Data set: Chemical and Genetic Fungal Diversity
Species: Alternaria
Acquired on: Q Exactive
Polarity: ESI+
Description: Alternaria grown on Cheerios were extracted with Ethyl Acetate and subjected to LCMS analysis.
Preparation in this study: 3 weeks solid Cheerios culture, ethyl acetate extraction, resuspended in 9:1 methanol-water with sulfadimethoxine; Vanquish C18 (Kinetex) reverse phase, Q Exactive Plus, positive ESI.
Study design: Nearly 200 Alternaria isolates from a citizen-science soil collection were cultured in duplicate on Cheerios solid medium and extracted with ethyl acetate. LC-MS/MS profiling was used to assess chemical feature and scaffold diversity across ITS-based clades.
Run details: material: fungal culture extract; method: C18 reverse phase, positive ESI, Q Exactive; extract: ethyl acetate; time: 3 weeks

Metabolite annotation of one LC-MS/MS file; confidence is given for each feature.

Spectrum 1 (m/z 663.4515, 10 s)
57.0701 144
144.8356 34
284.3119 33
327.0432 36
327.0769 188 C18H16O4P+
383.1403 448 C22H24O4P+
384.1404 57
439.2017 648 C26H32O4P+
440.2042 49
448.8502 34
495.2650 999 C30H40O4P+
496.2702 167
525.2526 33
551.3282 373 C34H48O4P+
552.3309 125
607.3892 345 C38H56O4P+ (C4H8 lost)
608.3898 42
663.4502 71 precursor
ID: [M+H]+ of C42H63O4P. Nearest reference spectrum Tris(2,4-di-tert-butylphenyl)phosphate, CC(C)(C)c1ccc(OP(=O)(Oc2ccc(C(C)(C)C)cc2C(C)(C)C)Oc2ccc(C(C)(C)C)cc2C(C)(C)C)c(C(C)(C)C)c1; the fit is partial, so an isomer is as likely. Belongs to Organic acids and derivatives / Organic phosphoric acids and derivatives.

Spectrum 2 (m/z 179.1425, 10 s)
67.0542 408 C5H7+
81.0697 784 C6H9+ (C6H10O lost)
93.0696 190 C7H9+ (C5H10O lost)
95.0490 195 C6H7O+ (C6H12 lost)
95.0853 716 C7H11+ (C5H8O lost)
105.0696 415 C8H9+ (C4H10O lost)
109.1009 292 C8H13+ (C4H6O lost)
119.0852 303 C9H11+ (C3H8O lost)
120.0441 371
123.1164 165 C9H15+ (C3H4O lost)
133.0645 354
133.1008 353 C10H13+ (C2H6O lost)
135.1165 210 C10H15+ (C2H4O lost)
137.0596 180
137.0819 641
161.0592 363
161.1320 679 C12H17+ (H2O lost)
179.1425 999 precursor
ID: Composition C12H19O+; not identified further. Possibly formed in the source.

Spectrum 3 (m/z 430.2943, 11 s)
69.0698 427 C5H9+
81.0699 240 C6H9+
95.0855 281 C7H11+
97.0645 229 C6H9O+
107.0854 211 C8H11+
109.1011 226 C8H13+
121.1007 196 C9H13+
145.1011 180 C11H13+
159.1166 172 C12H15+
161.1322 213 C12H17+
170.1170 359 C9H16NO2+
182.1172 240 C10H16NO2+
214.1068 999 C10H16NO4+
253.1945 362
269.1888 273
271.2047 529
412.2845 581 C26H38NO3+ (H2O lost)
430.2945 198 precursor
ID: Level 3: C26H39NO4 | [M+H]+ | C1=CC2CC(C)CC(C)C2C(C(=O)c2c(O)c(C(C)CC)n(C)c2O)C1C1(C)OC1C or isomer

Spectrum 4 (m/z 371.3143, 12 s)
55.0544 146 C4H7+
57.0700 250 C4H9+
69.0699 67
71.0854 323 C5H11+
81.0698 71
83.0488 71 C5H7O+
91.0572 312
95.0853 64
97.1010 130
101.0595 657 C5H9O2+
107.0851 72
109.1010 68
111.0438 503 C6H7O2+
123.0804 38
129.0542 915 C6H9O3+
147.0647 999 C6H11O4+
285.0097 135
355.0685 79
ID: Formula C22H42O4, ion [M+H]+. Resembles Di(2-ethylhexyl) adipate (CCCCC(CC)COC(=O)CCCCC(=O)OCC(CC)CCCC) but not peak for peak; possibly an isomer. Class: Fatty Acyls.

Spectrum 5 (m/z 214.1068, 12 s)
57.0700 109 C4H9+
62.0600 16
67.0542 18
69.0697 27
73.0282 30
81.0696 29
85.0645 72 C5H9O+
86.0961 91 C5H12N+
95.0853 54 C7H11+
102.0182 36
129.0905 24
144.1016 22
154.0858 28
155.0699 28
172.0963 999 C8H14NO3+ (C2H2O lost)
173.0998 257
187.0746 34
214.1068 147 precursor
ID: Composition C10H16NO4+; not identified further. Possibly formed in the source.
